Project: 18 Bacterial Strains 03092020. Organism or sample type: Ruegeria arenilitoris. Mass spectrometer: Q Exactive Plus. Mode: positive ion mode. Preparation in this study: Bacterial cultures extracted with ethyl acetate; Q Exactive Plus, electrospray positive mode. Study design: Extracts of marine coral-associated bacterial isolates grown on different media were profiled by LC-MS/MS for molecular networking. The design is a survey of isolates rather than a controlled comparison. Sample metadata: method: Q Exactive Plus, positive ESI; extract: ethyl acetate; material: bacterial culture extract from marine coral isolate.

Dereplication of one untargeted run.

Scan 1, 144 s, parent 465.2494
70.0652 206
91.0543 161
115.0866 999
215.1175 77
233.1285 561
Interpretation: The ion is C26H33N4O4+. Likely class: Carboxylic acids and derivatives. Estimated probability 0.98.
Peaks: 233.1285 = C13H17N2O2+ | 215.1175 = C13H15N2O+ | 115.0866 = C5H11N2O+ | 91.0543 = C7H7+ | 70.0652 = C4H8N+

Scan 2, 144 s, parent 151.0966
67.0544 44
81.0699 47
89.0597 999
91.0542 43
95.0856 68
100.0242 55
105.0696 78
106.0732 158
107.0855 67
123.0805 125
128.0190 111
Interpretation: Ion C6H15O4+, likely [M+H]+ of C6H14O4; structure open. Likely class: Organooxygen compounds. Estimated probability 0.97.
Structure candidates for C6H14O4 [M+H]+, most likely first: 62% Triethylene glycol, OCCOCCOCCO | 38% not listed
Peaks: 89.0597 = C4H9O2+ (C2H6O2 lost) | 67.0544 = C5H7+ (CH8O4 lost)

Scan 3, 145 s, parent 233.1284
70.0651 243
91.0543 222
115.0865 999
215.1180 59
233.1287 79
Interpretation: The ion is C13H17N2O2+. Estimated probability 1.00.
Peaks: 233.1287 = precursor | 215.1180 = C13H15N2O+ (H2O lost) | 115.0865 = C5H11N2O+ (C8H6O lost) | 91.0543 = C7H7+ (C6H10N2O2 lost) | 70.0651 = C4H8N+ (C9H9NO2 lost)

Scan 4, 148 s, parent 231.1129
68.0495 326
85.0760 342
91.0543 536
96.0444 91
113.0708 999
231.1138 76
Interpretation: The ion is C13H15N2O2+. Estimated probability 1.00.
Structure candidates for C13H14N2O2 [M+H]+, most likely first: 6% N-(2-ethenyl-4-oxoazetidin-3-yl)-2-phenylacetamide, C=CC1NC(=O)C1NC(=O)Cc1ccccc1 | 4% O=C(Cc1ccccc1)NC1CC=CNC1=O (in silico) | 90% not listed
Peaks: 231.1138 = precursor | 113.0708 = C5H9N2O+ (C8H6O lost) | 96.0444 = C5H6NO+ (C8H9NO lost) | 91.0543 = C7H7+ (C6H8N2O2 lost) | 85.0760 = C4H9N2+ (C9H6O2 lost) | 68.0495 = C4H6N+ (C9H9NO2 lost)

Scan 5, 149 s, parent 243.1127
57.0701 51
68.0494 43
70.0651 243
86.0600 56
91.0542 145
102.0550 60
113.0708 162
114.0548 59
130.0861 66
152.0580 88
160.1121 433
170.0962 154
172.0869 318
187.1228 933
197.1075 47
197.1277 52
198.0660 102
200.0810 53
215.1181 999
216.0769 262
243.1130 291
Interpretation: The ion is C14H15N2O2+. Estimated probability 1.00.
Structure candidates, most likely first: 10% cyclo(-L-Phe-D-6-Hyp), O=C1C(Cc2ccccc2)N=C(O)C2(O)CCCN12 as [M+H-H2O]+ | 8% cyclo(6,7-en-Pro-Phe), O=C1NC(Cc2ccccc2)C(=O)N2CCC=C12 as [M+H]+ | 82% not listed
Peaks: 243.1130 = precursor | 215.1181 = C13H15N2O+ (CO lost) | 197.1075 = C13H13N2+ (CH2O2 lost) | 187.1228 = C12H15N2+ (C2O2 lost) | 170.0962 = C12H12N+ (C2H3NO2 lost) | 160.1121 = C11H14N+ (C3HNO2 lost) | 114.0548 = C5H8NO2+ (C9H7N lost) | 113.0708 = C5H9N2O+ (C9H6O lost) | 102.0550 = C4H8NO2+ (C10H7N lost) | 91.0542 = C7H7+ (C7H8N2O2 lost) | 86.0600 = C4H8NO+ (C10H7NO lost) | 70.0651 = C4H8N+ (C10H7NO2 lost) | 68.0494 = C4H6N+ (C10H9NO2 lost) | 57.0701 = C4H9+ (C10H6N2O2 lost)

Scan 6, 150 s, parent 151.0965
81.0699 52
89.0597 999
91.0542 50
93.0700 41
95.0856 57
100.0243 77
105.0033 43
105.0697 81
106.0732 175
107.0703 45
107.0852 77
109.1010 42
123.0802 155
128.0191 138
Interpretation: Ion C6H15O4+, likely [M+H]+ of C6H14O4; structure open. Likely class: Organooxygen compounds. Estimated probability 0.96.
Structure candidates for C6H14O4 [M+H]+, most likely first: 62% Triethylene glycol, OCCOCCOCCO | 38% not listed
Peaks: 107.0703 = C4H11O3+ (C2H4O lost) | 89.0597 = C4H9O2+ (C2H6O2 lost)

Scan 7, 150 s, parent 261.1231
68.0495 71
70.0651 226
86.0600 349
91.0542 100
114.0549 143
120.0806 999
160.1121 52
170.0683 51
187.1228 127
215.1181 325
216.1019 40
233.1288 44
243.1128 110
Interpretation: Unassigned.

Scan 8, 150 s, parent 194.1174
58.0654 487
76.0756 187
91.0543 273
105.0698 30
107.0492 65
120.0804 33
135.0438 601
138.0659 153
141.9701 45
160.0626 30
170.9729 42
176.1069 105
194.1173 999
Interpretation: Ion C11H16NO2+, likely [M+H]+ of C11H15NO2; structure open. Estimated probability 0.97.
Peaks: 194.1173 = precursor | 176.1069 = C11H14NO+ (H2O lost) | 135.0438 = C8H7O2+ (C3H9N lost) | 120.0804 = C8H10N+ (C3H6O2 lost) | 107.0492 = C7H7O+ (C4H9NO lost) | 105.0698 = C8H9+ (C3H7NO2 lost) | 91.0543 = C7H7+ (C4H9NO2 lost) | 76.0756 = C3H10NO+ (C8H6O lost) | 58.0654 = C3H8N+ (C8H8O2 lost)

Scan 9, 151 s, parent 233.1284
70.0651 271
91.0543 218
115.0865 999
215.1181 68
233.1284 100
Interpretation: The ion is C13H17N2O2+. Likely class: Carboxylic acids and derivatives. Estimated probability 1.00.
Peaks: 233.1284 = precursor | 215.1181 = C13H15N2O+ (H2O lost) | 115.0865 = C5H11N2O+ (C8H6O lost) | 91.0543 = C7H7+ (C6H10N2O2 lost) | 70.0651 = C4H8N+ (C9H9NO2 lost)

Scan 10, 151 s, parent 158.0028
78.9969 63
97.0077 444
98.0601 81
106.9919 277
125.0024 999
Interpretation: Unknown.

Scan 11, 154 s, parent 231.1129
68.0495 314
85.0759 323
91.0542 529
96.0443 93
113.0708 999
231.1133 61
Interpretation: The ion is C13H15N2O2+. Estimated probability 1.00.
Peaks: 231.1133 = precursor | 113.0708 = C5H9N2O+ (C8H6O lost) | 96.0443 = C5H6NO+ (C8H9NO lost) | 91.0542 = C7H7+ (C6H8N2O2 lost) | 85.0759 = C4H9N2+ (C9H6O2 lost) | 68.0495 = C4H6N+ (C9H9NO2 lost)

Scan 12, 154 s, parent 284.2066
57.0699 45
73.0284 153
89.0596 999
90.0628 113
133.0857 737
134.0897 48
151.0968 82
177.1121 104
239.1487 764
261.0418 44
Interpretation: Ion C12H30NO6+, likely [M+NH4]+ of C12H26O6; structure open. Likely class: Organooxygen compounds. Estimated probability 0.91.
Structure candidates for C12H26O6 [M+NH4]+, most likely first: 33% 3,6,9,12,15-Pentaoxaheptadecan-1-ol, CCOCCOCCOCCOCCOCCO | 67% not listed
Peaks: 239.1487 = C10H23O6+ (C2H7N lost) | 151.0968 = C6H15O4+ (C6H15NO2 lost) | 133.0857 = C6H13O3+ (C6H17NO3 lost) | 89.0596 = C4H9O2+ (C8H21NO4 lost) | 73.0284 = C3H5O2+ | 57.0699 = C4H9+

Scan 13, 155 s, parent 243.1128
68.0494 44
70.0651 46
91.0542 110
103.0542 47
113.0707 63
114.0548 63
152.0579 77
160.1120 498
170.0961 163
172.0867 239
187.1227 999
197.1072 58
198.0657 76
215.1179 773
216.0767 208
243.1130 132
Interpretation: The ion is C14H15N2O2+. Likely class: Carboxylic acids and derivatives. Estimated probability 1.00.
Peaks: 243.1130 = precursor | 215.1179 = C13H15N2O+ (CO lost) | 197.1072 = C13H13N2+ (CH2O2 lost) | 187.1227 = C12H15N2+ (C2O2 lost) | 170.0961 = C12H12N+ (C2H3NO2 lost) | 160.1120 = C11H14N+ (C3HNO2 lost) | 114.0548 = C5H8NO2+ (C9H7N lost) | 113.0707 = C5H9N2O+ (C9H6O lost) | 103.0542 = C8H7+ (C6H8N2O2 lost) | 91.0542 = C7H7+ (C7H8N2O2 lost) | 70.0651 = C4H8N+ (C10H7NO2 lost) | 68.0494 = C4H6N+ (C10H9NO2 lost)

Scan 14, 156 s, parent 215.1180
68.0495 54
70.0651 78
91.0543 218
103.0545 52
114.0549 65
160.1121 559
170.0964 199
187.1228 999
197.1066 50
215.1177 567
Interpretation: The ion is C13H15N2O+. Estimated probability 0.99.
Peaks: 215.1177 = precursor | 197.1066 = C13H13N2+ (H2O lost) | 187.1228 = C12H15N2+ (CO lost) | 170.0964 = C12H12N+ (CH3NO lost) | 160.1121 = C11H14N+ (C2HNO lost) | 103.0545 = C8H7+ (C5H8N2O lost) | 91.0543 = C7H7+ (C6H8N2O lost) | 70.0651 = C4H8N+ (C9H7NO lost) | 68.0495 = C4H6N+ (C9H9NO lost)

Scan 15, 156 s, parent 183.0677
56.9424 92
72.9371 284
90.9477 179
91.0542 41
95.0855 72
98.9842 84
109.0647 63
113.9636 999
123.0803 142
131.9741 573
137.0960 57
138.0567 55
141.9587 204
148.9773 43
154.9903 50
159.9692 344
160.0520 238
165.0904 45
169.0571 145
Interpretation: Unknown.

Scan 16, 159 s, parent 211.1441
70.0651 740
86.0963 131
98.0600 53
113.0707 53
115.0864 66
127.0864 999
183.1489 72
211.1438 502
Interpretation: Tentative: Cyclo(proline-leucine) (C11H18N2O2, [M+H]+), CC(C)CC1NC(=O)C2CCCN2C1=O, or a close isomer. Compound class: Carboxylic acids and derivatives.
Peaks: 211.1438 = precursor | 183.1489 = C10H19N2O+ (CO lost) | 127.0864 = C6H11N2O+ (C5H8O lost) | 98.0600 = C5H8NO+ (C6H11NO lost) | 86.0963 = C5H12N+ (C6H7NO2 lost) | 70.0651 = C4H8N+ (C7H11NO2 lost)

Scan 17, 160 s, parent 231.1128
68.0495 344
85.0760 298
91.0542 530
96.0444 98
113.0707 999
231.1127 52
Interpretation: The ion is C13H15N2O2+. Estimated probability 1.00.
Peaks: 231.1127 = precursor | 113.0707 = C5H9N2O+ (C8H6O lost) | 96.0444 = C5H6NO+ (C8H9NO lost) | 91.0542 = C7H7+ (C6H8N2O2 lost) | 85.0760 = C4H9N2+ (C9H6O2 lost) | 68.0495 = C4H6N+ (C9H9NO2 lost)

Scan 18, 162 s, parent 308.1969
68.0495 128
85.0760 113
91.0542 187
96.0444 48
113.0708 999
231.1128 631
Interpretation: Level 4: C16H25N3O3 | [M+H]+.
Peaks: 231.1128 = C13H15N2O2+ (C3H11NO lost) | 113.0708 = C5H9N2O+ (C11H17NO2 lost) | 96.0444 = C5H6NO+ | 91.0542 = C7H7+ | 85.0760 = C4H9N2+ | 68.0495 = C4H6N+
